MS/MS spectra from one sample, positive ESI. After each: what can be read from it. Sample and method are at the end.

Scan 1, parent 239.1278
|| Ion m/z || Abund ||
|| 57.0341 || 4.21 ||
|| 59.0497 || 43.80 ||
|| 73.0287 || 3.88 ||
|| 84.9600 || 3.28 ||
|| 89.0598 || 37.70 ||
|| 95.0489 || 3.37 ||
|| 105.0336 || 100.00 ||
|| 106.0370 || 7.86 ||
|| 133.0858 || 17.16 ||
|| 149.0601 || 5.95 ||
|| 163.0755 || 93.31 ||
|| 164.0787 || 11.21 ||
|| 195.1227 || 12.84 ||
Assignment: C13H19O4+; most likely C13H18O4 as [M+H]+. No structure assigned. Confidence 0.96. RT 0.1 min.
Chance of each structure for C13H18O4 [M+H]+: 2-[2-(2-methoxyethoxy)ethoxy]-1-phenylethanone, COCCOCCOCC(=O)c1ccccc1: 0.14 | 1-(2-hydroxypropoxy)propan-2-yl benzoate, CC(O)COCC(C)OC(=O)c1ccccc1: 0.09 | not listed: 0.77

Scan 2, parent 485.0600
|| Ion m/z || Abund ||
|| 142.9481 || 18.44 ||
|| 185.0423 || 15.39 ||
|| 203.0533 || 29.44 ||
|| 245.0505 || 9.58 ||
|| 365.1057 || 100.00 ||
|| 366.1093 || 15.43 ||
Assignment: No confident match or formula. RT 0.3 min.

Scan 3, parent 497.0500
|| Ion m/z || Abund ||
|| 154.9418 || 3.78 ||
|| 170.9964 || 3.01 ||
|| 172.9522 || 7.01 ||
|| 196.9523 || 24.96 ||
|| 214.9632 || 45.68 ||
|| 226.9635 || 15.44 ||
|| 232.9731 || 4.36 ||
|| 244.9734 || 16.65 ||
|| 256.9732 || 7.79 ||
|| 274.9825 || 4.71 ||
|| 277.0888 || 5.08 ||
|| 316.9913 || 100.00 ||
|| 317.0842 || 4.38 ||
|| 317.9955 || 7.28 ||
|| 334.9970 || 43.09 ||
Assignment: Unassigned. RT 0.3 min.

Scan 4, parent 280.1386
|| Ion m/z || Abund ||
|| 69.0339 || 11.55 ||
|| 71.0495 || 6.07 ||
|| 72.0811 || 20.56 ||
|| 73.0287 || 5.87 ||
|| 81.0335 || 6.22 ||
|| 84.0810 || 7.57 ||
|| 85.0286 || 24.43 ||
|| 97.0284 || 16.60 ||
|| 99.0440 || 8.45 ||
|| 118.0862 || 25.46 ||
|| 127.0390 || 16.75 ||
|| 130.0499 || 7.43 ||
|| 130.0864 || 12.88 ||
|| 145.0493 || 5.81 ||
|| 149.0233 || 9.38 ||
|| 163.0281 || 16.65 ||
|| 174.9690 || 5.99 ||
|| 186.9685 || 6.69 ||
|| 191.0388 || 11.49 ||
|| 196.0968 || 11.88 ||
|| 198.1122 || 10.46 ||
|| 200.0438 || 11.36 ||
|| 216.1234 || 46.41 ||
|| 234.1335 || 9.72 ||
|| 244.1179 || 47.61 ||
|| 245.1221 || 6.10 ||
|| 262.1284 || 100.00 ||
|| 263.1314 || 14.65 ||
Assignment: Peaks explained: 262.1284 C11H20NO6+, 244.1179 C11H18NO5+, 216.1234 C10H18NO4+, 118.0862 C5H12NO2+, 85.0286 C4H5O2+, 72.0811 C4H10N+. C11H22NO7+; most likely C11H21NO7 as [M+H]+. No structure assigned. Class: Carboxylic acids and derivatives. Confidence 0.96. RT 0.3 min.
Chance of each structure for C11H21NO7 [M+H]+: N-(1-Deoxy-1-fructosyl)valine, CC(C)C(NCC1(O)OC(CO)C(O)C1O)C(=O)O: 0.15 | CC(C)C(NCC(=O)C(O)C(O)C(O)CO)C(=O)O: 0.08 | N-(1-deoxy-fructopyranos-1-yl)-valine betaine, CC(C)C(NCC1(O)OCC(O)C(O)C1O)C(=O)O: 0.07 | not listed: 0.70

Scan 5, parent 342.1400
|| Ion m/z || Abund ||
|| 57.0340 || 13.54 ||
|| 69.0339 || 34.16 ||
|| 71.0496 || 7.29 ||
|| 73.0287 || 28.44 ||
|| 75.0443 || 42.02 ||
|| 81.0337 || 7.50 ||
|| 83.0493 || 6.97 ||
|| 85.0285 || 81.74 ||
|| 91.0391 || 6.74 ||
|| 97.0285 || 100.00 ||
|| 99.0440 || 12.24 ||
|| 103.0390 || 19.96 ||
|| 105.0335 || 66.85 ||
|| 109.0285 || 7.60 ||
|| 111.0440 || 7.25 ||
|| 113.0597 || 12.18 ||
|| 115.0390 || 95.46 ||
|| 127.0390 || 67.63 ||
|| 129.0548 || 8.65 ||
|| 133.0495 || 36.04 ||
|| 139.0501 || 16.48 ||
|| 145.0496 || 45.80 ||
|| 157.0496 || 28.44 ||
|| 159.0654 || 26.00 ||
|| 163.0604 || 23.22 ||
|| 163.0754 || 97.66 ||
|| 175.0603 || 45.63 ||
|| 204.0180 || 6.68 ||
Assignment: C12H24NO10+; most likely C12H20O10 as [M+NH4]+. No structure assigned. Confidence 0.97. RT 0.3 min.

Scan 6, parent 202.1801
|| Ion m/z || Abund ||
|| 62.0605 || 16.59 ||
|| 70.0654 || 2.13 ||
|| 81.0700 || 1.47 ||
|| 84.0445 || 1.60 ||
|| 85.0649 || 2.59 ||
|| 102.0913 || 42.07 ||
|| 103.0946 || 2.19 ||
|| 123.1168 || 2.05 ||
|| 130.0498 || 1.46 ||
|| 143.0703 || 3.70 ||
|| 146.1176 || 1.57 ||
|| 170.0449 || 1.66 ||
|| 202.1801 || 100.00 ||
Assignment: Formula C11H23NO2, ion [M+H]+. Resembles 4-Hydroxy-1-(2-hydroxyethyl)-2,2,6,6-tetramethylpiperidine (CC1(C)CC(O)CC(C)(C)N1CCO) but not peak for peak; possibly an isomer. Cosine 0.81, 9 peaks. RT 0.4 min.

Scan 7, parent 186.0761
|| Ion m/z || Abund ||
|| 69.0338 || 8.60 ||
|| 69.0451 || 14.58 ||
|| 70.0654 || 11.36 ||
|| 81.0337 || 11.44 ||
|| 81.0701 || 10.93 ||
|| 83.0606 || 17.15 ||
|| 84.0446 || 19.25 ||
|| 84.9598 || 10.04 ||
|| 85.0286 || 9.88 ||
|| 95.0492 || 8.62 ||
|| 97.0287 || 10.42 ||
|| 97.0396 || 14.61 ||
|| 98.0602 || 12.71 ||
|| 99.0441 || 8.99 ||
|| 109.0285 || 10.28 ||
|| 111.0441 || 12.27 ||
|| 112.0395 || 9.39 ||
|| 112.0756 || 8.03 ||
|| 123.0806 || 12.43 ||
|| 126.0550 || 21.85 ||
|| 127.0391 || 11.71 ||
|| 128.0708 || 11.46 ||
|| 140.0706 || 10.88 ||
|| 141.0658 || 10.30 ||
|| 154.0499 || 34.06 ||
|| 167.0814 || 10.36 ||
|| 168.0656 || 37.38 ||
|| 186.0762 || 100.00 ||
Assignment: Ion formula C8H12NO4+; adduct and structure open. Confidence 1.00. RT 0.4 min.

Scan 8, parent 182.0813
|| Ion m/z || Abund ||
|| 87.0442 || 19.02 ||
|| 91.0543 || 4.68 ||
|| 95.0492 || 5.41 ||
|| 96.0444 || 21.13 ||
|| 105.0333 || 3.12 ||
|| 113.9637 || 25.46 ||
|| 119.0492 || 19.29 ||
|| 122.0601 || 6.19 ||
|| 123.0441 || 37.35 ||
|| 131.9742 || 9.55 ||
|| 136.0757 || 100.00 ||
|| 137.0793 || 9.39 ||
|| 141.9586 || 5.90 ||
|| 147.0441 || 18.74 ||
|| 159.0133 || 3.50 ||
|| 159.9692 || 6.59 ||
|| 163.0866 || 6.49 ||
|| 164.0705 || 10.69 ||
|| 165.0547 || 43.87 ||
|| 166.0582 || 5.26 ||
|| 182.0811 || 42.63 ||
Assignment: C9H11NO3, [M+H]+: Tyrosine or an isomer (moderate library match). NC(Cc1ccc(O)cc1)C(=O)O. Belongs to Organic acids and derivatives / Carboxylic acids and derivatives. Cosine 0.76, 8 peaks. RT 0.4 min.

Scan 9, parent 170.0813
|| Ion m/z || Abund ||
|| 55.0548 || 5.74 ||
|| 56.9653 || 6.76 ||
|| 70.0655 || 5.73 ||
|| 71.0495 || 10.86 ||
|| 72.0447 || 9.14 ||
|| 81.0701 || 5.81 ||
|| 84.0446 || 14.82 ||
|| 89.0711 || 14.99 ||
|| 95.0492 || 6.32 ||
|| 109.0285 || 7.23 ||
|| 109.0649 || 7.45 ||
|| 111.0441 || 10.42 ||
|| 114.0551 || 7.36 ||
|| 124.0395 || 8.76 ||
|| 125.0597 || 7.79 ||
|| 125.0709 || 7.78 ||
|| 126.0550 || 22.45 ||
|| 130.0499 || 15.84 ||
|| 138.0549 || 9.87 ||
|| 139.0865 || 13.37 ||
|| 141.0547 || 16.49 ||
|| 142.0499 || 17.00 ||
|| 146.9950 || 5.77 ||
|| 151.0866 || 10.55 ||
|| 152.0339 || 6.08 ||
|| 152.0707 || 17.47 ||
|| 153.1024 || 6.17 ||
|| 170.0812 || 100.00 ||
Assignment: Ion formula C8H12NO3+; adduct and structure open. Confidence 0.99. RT 0.4 min.
Chance of each structure for C8H12NO3 [M+H]+: 1-(2-hydroxyethyl)-2-methylpyridin-1-ium-3,4-diol, Cc1c(O)c(O)cc[n+]1CCO: 0.10 | not listed: 0.90

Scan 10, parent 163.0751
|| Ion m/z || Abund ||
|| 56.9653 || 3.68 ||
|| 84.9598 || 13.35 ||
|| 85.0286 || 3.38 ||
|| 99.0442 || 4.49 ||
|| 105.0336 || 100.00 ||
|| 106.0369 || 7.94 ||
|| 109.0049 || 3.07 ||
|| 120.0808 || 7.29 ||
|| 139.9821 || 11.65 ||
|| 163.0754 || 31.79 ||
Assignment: Ion formula C10H11O2+; adduct and structure open. Confidence 1.00. RT 0.4 min.
Chance of each structure: Benzoylacetone, CC(=O)CC(=O)c1ccccc1 as [M+H]+: 0.26 | 3-hydroxypropyl benzoate, O=C(OCCCO)c1ccccc1 as [M+H-H2O]+: 0.06 | Allyl benzoate, C=CCOC(=O)c1ccccc1 as [M+H]+: 0.06 | CC(C)C(=O)c1ccc(O)c(O)c1 as [M+H-H2O]+: 0.04 | not listed: 0.58

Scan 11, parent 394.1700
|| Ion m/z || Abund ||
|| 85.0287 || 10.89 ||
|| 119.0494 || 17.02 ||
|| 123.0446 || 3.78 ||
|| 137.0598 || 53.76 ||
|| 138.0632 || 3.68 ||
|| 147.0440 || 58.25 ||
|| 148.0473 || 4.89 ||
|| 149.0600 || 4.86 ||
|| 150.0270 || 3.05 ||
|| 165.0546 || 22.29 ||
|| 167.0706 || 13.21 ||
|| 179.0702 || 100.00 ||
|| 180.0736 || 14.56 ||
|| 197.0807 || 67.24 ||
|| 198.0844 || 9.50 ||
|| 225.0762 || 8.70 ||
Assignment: C16H28NO10+; most likely C16H24O10 as [M+NH4]+. No structure assigned. Confidence 0.97. RT 0.5 min.
Chance of each structure for C16H24O10 [M+NH4]+: Guaiacylglycerol 2-glucoside, COc1cc(C(O)C(CO)OC2OC(CO)C(O)C(O)C2O)ccc1O: 0.06 | COc1cc(C(O)C(O)CO)ccc1OC1OC(CO)C(O)C(O)C1O: 0.06 | not listed: 0.88

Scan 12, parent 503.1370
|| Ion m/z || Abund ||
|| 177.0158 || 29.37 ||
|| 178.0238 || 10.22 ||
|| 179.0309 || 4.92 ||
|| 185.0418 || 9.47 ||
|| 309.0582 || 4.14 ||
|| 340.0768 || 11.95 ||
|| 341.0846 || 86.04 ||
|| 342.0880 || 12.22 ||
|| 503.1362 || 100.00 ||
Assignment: C19H28NaO14+; most likely C19H28O14 as [M+Na]+. No structure assigned. Class: Organooxygen compounds. Confidence 0.99. RT 0.5 min.
Chance of each structure for C19H28O14 [M+Na]+: COc1cc(O)cc(OC2OC(CO)C(O)C(O)C2O)c1OC1OC(CO)C(O)C(O)C1O (in silico): 0.11 | COc1c(OC2OC(CO)C(O)C(O)C2O)ccc(OC2OC(CO)C(O)C(O)C2O)c1O (in silico): 0.04 | COc1cc(OC2OC(CO)C(O)C(O)C2O)cc(O)c1OC1OC(CO)C(O)C(O)C1O (in silico): 0.04 | not listed: 0.81

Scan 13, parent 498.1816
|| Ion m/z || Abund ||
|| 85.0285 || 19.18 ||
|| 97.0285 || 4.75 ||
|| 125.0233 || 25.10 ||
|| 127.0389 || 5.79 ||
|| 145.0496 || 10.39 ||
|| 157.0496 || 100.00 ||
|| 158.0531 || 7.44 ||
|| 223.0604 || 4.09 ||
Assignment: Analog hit: Orcinol gentiobioside | Cc1cc(O)cc(OC2OC(COC3OC(CO)C(O)C(O)C3O)C(O)C(O)C2O)c1 | [M+NH4]+ | delta +31.9898 | +O2. 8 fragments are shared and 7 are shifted. That gives C19H28O14 ([M+NH4]+). The link is tentative. RT 0.5 min.

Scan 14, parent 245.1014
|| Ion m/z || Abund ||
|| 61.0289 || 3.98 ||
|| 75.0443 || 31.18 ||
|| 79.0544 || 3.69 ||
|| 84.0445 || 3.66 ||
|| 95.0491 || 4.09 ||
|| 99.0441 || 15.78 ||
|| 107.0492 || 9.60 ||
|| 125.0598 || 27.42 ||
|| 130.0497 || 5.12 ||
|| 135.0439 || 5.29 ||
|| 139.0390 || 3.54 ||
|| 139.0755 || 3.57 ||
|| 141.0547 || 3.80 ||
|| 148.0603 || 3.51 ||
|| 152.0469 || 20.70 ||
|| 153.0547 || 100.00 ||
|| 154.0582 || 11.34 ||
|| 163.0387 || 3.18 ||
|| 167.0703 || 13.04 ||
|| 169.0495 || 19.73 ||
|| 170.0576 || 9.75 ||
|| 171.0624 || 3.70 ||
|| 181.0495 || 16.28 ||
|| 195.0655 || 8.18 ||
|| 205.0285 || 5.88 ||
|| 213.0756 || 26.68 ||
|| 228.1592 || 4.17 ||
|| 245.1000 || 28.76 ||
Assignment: C11H17O6+; most likely C11H16O6 as [M+H]+. No structure assigned. Confidence 0.95. RT 0.5 min.

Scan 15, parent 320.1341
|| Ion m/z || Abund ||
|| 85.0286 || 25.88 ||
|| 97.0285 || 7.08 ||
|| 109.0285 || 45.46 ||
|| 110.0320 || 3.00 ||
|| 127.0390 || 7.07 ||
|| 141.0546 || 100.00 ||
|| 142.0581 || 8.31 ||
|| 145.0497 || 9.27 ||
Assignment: Peaks explained: 145.0497 C6H9O4+, 141.0546 C7H9O3+, 127.0390 C6H7O3+, 109.0285 C6H5O2+, 97.0285 C5H5O2+, 85.0286 C4H5O2+. C13H22NO8+; most likely C13H18O8 as [M+NH4]+. No structure assigned. Class: Organooxygen compounds. Confidence 0.99. RT 0.5 min.
Chance of each structure for C13H18O8 [M+NH4]+: Methoxybenzenediol + O-Hex, COc1cc(O)ccc1OC1OC(CO)C(O)C(O)C1O: 0.26 | COc1cc(O)cc(OC2OC(CO)C(O)C(O)C2O)c1: 0.13 | Tachioside, COc1cc(OC2OC(CO)C(O)C(O)C2O)ccc1O: 0.12 | COc1ccc(O)c(OC2OC(CO)C(O)C(O)C2O)c1: 0.07 | COc1c(O)cccc1OC1OC(CO)C(O)C(O)C1O: 0.06 | not listed: 0.36

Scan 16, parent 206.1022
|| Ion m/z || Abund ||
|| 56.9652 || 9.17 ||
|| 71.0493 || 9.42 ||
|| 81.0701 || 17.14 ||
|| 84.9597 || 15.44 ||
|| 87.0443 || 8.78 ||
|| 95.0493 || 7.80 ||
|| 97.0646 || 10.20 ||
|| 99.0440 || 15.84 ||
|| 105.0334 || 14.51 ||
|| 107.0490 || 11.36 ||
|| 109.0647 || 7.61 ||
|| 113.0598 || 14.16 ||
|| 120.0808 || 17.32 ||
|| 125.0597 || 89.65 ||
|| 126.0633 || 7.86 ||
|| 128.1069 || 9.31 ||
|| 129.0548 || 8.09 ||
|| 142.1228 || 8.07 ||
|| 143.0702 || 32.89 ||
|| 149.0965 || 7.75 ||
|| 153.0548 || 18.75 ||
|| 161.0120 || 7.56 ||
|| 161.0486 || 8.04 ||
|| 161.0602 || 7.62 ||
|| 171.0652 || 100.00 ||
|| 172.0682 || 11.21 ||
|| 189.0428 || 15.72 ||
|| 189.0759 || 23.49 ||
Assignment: Main product ions: 171.0652 C8H11O4+, 143.0702 C7H11O3+, 125.0597 C7H9O2+. C8H16NO5+; most likely C8H12O5 as [M+NH4]+. No structure assigned. Confidence 0.97. RT 0.5 min.

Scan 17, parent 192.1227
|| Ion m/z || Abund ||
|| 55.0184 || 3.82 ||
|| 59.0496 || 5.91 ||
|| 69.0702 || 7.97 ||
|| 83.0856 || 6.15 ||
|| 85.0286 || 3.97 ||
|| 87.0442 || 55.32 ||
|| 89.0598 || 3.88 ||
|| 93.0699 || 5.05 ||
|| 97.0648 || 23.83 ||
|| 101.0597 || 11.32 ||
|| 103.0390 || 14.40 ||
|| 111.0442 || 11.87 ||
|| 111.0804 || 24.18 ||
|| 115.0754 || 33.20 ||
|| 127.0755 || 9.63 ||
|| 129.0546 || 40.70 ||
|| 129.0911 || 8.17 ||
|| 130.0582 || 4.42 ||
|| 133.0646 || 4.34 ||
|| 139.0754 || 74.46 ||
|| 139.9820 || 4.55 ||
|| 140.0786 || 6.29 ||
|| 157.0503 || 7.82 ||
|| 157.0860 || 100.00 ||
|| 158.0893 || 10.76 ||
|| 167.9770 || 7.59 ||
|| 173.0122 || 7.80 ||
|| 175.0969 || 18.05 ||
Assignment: C8H18NO4+; most likely C8H14O4 as [M+NH4]+. No structure assigned. Confidence 0.97. RT 0.6 min.

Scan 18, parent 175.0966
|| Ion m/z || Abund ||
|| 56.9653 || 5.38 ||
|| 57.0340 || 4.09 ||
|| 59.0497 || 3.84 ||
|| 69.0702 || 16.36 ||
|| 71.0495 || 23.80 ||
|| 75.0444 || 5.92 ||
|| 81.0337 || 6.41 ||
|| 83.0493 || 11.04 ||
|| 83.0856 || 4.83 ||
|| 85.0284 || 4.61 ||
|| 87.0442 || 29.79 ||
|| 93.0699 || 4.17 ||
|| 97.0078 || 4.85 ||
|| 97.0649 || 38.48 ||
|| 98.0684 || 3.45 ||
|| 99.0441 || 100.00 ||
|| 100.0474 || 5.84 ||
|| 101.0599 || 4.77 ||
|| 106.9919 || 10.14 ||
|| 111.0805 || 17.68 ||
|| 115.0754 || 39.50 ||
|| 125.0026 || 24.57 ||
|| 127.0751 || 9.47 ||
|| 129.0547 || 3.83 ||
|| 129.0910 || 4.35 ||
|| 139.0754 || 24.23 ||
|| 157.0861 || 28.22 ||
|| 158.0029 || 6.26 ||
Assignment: Ion formula C8H15O4+; adduct and structure open. Confidence 1.00. RT 0.6 min.

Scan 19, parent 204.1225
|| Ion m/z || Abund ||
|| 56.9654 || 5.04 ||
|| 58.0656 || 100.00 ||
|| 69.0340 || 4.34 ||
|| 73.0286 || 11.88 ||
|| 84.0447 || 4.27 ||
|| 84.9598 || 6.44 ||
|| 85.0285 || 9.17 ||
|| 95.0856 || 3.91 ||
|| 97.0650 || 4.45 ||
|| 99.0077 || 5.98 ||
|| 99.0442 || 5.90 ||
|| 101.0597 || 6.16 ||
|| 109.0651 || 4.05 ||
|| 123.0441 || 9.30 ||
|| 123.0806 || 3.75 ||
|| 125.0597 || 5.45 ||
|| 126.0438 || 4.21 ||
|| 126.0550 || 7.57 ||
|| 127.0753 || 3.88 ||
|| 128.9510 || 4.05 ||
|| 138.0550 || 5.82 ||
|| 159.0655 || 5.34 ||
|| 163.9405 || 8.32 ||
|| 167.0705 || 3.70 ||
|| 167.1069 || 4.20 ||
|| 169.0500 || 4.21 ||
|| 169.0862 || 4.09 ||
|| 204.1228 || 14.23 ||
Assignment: Main product ions: 123.0441 C7H7O2+, 85.0285 C4H5O2+, 73.0286 C3H5O2+, 58.0656 C3H8N+. Ion formula C9H18NO4+; adduct and structure open. Confidence 0.99. RT 0.6 min.

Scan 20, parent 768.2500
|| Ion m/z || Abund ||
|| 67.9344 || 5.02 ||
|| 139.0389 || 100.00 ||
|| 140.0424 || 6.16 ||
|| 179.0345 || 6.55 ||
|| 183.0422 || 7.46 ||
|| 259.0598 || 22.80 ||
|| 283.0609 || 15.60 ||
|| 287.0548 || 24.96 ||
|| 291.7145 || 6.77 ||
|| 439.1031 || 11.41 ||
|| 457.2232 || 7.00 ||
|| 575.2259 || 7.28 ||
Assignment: Unknown. RT 0.8 min.

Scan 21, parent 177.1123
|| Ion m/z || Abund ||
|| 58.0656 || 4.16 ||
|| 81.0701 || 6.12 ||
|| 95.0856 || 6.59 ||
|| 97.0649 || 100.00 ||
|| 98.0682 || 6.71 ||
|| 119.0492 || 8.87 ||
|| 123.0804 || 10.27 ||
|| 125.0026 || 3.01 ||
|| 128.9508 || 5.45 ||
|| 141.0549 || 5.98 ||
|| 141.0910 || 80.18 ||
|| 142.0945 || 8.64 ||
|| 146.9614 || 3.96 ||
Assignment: C8H17O4+; most likely C8H16O4 as [M+H]+. No structure assigned. Confidence 0.96. RT 0.8 min.
Chance of each structure for C8H16O4 [M+H]+: CC(O)C1(O)CCC(O)OC1C (in silico): 0.18 | 2,3-Dihydropyrenophorolic acid, CC(O)CCC(O)CCC(=O)O: 0.04 | not listed: 0.78

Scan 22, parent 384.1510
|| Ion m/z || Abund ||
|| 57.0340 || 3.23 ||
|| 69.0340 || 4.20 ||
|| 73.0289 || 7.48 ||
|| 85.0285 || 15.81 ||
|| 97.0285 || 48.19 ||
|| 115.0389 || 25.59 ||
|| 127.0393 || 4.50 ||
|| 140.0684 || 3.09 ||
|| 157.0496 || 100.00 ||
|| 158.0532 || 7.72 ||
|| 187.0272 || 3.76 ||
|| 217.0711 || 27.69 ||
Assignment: C14H26NO11+; most likely C14H22O11 as [M+NH4]+. No structure assigned. Class: Organooxygen compounds. Confidence 0.99. RT 0.8 min.

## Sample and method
Species: Homo sapiens
Acquired on: Q Exactive
Method: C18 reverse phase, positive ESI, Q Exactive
Material: arm skin swab
Extract: ethanol-water (9:1)
Time: day 8
